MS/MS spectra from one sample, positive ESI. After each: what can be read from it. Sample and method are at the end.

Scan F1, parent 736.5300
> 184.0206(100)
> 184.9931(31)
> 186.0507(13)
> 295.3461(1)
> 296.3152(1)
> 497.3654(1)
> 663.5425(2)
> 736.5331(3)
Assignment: Unknown. RT = 56.3 min

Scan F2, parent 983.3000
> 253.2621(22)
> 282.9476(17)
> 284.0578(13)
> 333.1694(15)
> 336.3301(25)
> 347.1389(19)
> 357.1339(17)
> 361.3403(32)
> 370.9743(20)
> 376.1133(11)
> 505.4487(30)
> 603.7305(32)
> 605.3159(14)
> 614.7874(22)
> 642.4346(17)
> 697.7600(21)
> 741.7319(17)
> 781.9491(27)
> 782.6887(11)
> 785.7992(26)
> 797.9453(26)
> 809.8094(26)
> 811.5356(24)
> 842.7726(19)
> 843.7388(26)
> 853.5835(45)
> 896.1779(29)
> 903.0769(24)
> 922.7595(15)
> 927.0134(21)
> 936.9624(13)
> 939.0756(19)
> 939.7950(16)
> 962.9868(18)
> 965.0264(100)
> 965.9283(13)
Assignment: No annotation. RT = 56.7 min

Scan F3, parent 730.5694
> 95.0851(5) [C7H11+]
> 97.1007(4) [C7H13+]
> 107.0849(1)
> 109.1005(4)
> 111.0802(1)
> 111.1162(2)
> 121.1005(5) [C9H13+]
> 123.1159(2)
> 135.1160(4) [C10H15+]
> 137.1319(1)
> 139.1105(1)
> 149.1314(3)
> 163.1470(1)
> 184.0720(5) [C5H15NO4P+]
> 247.2408(2)
> 265.2511(3)
> 266.2827(8) [C18H36N+]
> 275.2711(1)
> 293.2821(3)
> 294.3135(12) [C20H40N+]
> 339.2874(100) [C21H39O3+]
> 341.3022(2)
> 364.2587(12) [C18H39NO4P+]
> 367.3184(79) [C23H43O3+]
> 392.2899(17) [C20H43NO4P+]
> 466.3274(1)
Assignment: Ion formula C41H81NO7P+; adduct and structure open. Likely class: Glycerophospholipids. (p = 0.99). RT = 59.7 min

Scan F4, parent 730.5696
> 95.0851(3)
> 97.1008(3)
> 109.1006(3)
> 111.1163(2)
> 121.1006(3)
> 123.1161(2)
> 135.1161(3)
> 149.1316(2)
> 163.1471(1)
> 184.0721(5) [C5H15NO4P+]
> 266.2827(12) [C18H36N+]
> 275.2724(2)
> 284.2933(1)
> 293.2822(3)
> 294.3135(1)
> 339.2877(15) [C21H39O3+]
> 364.2592(17) [C18H39NO4P+]
> 367.3187(100) [C23H43O3+]
> 392.2908(2)
Assignment: Ion formula C41H81NO7P+; adduct and structure open. Likely class: Glycerophospholipids. (p = 0.99). RT = 58.6 min

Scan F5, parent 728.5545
> 93.0696(2)
> 95.0851(10) [C7H11+]
> 97.1007(5) [C7H13+]
> 107.0848(3)
> 109.1007(8) [C8H13+]
> 111.1157(2)
> 121.1006(6) [C9H13+]
> 123.1159(4) [C9H15+]
> 133.0992(2)
> 135.1159(5) [C10H15+]
> 137.1316(1)
> 139.1109(2)
> 146.9809(10)
> 147.1159(2)
> 149.1317(3)
> 161.1316(1)
> 163.1479(1)
> 175.1468(1)
> 184.0720(6) [C5H15NO4P+]
> 223.0608(1)
> 247.2405(2)
> 265.2518(2)
> 266.2825(6) [C18H36N+]
> 281.0499(2)
> 292.2983(11) [C20H38N+]
> 294.3134(9) [C20H40N+]
> 310.3084(2)
> 337.2715(62) [C21H37O3+]
> 339.2874(100) [C21H39O3+]
> 355.0675(3)
> 364.2586(7) [C18H39NO4P+]
> 365.3026(45) [C23H41O3+]
> 390.2744(19) [C20H41NO4P+]
> 392.2899(10) [C20H43NO4P+]
> 523.4678(5) [C33H63O4+]
> 545.4504(4)
Assignment: Likely formula C41H78NO7P ([M+H]+, ion C41H79NO7P+). Likely class: Glycerophospholipids. (p = 0.99). RT = 58.2 min

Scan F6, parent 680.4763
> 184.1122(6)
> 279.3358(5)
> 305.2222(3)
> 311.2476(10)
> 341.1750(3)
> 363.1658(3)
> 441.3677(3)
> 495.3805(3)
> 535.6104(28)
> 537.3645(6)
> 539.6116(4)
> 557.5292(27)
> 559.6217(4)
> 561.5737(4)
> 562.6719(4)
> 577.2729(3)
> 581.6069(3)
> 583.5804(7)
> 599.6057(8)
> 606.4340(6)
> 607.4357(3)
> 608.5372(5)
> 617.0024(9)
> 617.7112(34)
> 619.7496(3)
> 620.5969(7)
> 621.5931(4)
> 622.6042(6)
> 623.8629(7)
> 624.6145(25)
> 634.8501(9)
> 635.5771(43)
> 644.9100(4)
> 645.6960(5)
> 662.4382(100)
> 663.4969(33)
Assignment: No annotation. RT = 57.6 min

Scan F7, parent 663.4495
> 383.1384(2) [C22H24O4P+]
> 439.2007(18) [C26H32O4P+]
> 495.2630(100) [C30H40O4P+]
> 551.3251(52) [C34H48O4P+]
> 607.3875(10) [C38H56O4P+]
Assignment: Neutral formula C42H63O4P ([M+H]+); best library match Tris(2,4-di-tert-butylphenyl)phosphate, SMILES CC(C)(C)c1ccc(OP(=O)(Oc2ccc(C(C)(C)C)cc2C(C)(C)C)Oc2ccc(C(C)(C)C)cc2C(C)(C)C)c(C(C)(C)C)c1. A positional isomer or stereoisomer could give the same spectrum. Belongs to Organic acids and derivatives / Organic phosphoric acids and derivatives. RT = 56.0 min

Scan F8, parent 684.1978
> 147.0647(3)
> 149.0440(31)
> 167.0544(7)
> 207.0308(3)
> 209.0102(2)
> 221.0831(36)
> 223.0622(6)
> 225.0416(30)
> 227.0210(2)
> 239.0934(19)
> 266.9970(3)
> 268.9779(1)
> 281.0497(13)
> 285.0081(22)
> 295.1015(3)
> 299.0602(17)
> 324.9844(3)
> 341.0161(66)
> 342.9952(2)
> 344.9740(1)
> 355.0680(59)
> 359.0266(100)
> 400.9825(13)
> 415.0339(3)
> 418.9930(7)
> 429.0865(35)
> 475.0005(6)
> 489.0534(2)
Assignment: No annotation. RT = 58.5 min

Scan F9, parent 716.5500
> 95.0850(3)
> 97.1007(1)
> 109.1005(2)
> 111.1165(1)
> 121.1008(1)
> 135.1163(2)
> 149.1318(1)
> 184.0721(41) [C5H15NO4P+]
> 265.2513(1)
> 266.2826(3)
> 279.2683(1)
> 280.2982(6) [C19H38N+]
> 309.2763(4) [C20H37O2+]
> 313.2705(2)
> 325.2721(4)
> 339.2876(100) [C21H39O3+]
> 353.3028(41) [C22H41O3+]
> 364.2593(5) [C18H39NO4P+]
> 367.3192(3)
> 374.9838(3)
> 378.2746(16) [C19H41NO4P+]
> 575.4982(3)
> 698.5474(2)
> 716.5556(1) [C40H79NO7P+ (precursor)]
Assignment: Likely formula C40H78NO7P ([M+H]+, ion C40H79NO7P+). Likely class: Glycerophospholipids. (p = 0.99). RT = 57.6 min

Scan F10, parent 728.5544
> 93.0695(1)
> 95.0851(5) [C7H11+]
> 97.1007(3)
> 107.0850(1)
> 109.1006(3)
> 111.1163(2)
> 121.1006(4)
> 123.1163(1)
> 135.1160(4) [C10H15+]
> 149.1317(2)
> 163.1470(1)
> 247.2404(2)
> 265.2511(4)
> 292.2982(12) [C20H38N+]
> 310.3086(1)
> 339.2875(100) [C21H39O3+]
> 390.2745(17) [C20H41NO4P+]
Assignment: Likely formula C41H78NO7P ([M+H]+, ion C41H79NO7P+). Likely class: Glycerophospholipids. (p = 0.93). RT = 56.2 min

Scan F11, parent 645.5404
> 95.0851(10) [C7H11+]
> 97.1008(3)
> 105.0695(4)
> 109.1007(8) [C8H13+]
> 119.0849(8) [C9H11+]
> 121.1005(7) [C9H13+]
> 123.1161(3)
> 131.0848(5) [C10H11+]
> 133.1005(9) [C10H13+]
> 135.1158(3)
> 145.1005(4)
> 147.1158(5) [C11H15+]
> 171.1158(8) [C13H15+]
> 173.1313(3)
> 175.1472(14) [C13H19+]
> 177.1628(5) [C13H21+]
> 185.1313(8) [C14H17+]
> 187.1471(6) [C14H19+]
> 189.1261(4)
> 189.1626(24) [C14H21+]
> 199.1463(7) [C15H19+]
> 201.1628(5) [C15H21+]
> 203.1418(5) [C14H19O+]
> 203.1781(40) [C15H23+]
> 213.1626(4)
> 243.2089(4) [C18H27+]
> 245.2250(8) [C18H29+]
> 259.2047(4)
> 259.2405(19) [C19H31+]
> 269.2249(53) [C20H29+]
> 287.2354(100) [C20H31O+]
> 339.2874(4)
> 340.2910(5)
> 341.3031(68) [C21H41O3+]
> 361.2713(17) [C23H37O3+]
> 645.5313(28)
Assignment: Likely formula C41H72O5 ([M+H]+, ion C41H73O5+). (p = 1.00). RT = 59.0 min

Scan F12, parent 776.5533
> 294.3220(2)
> 385.2843(36) [C22H42O3P+]
> 386.2125(1)
> 390.3131(2)
> 392.2924(100) [C27H38NO+]
> 392.9827(5)
> 508.2825(1)
> 635.6157(4)
> 732.5638(6) [C44H79NO5P+]
> 733.5835(5)
> 758.6046(15)
Assignment: Ion formula C45H79NO7P+; adduct and structure open. (p = 0.94). RT = 56.2 min

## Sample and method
Species: Mus musculus
MS platform: LTQ Orbitrap Velos
Study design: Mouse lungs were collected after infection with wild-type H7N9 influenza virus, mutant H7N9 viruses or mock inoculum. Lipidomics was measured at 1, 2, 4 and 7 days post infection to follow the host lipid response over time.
Material: lung
Treatment: mock infection (PBS)
Method: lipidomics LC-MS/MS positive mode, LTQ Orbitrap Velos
Time: 2 days
Title: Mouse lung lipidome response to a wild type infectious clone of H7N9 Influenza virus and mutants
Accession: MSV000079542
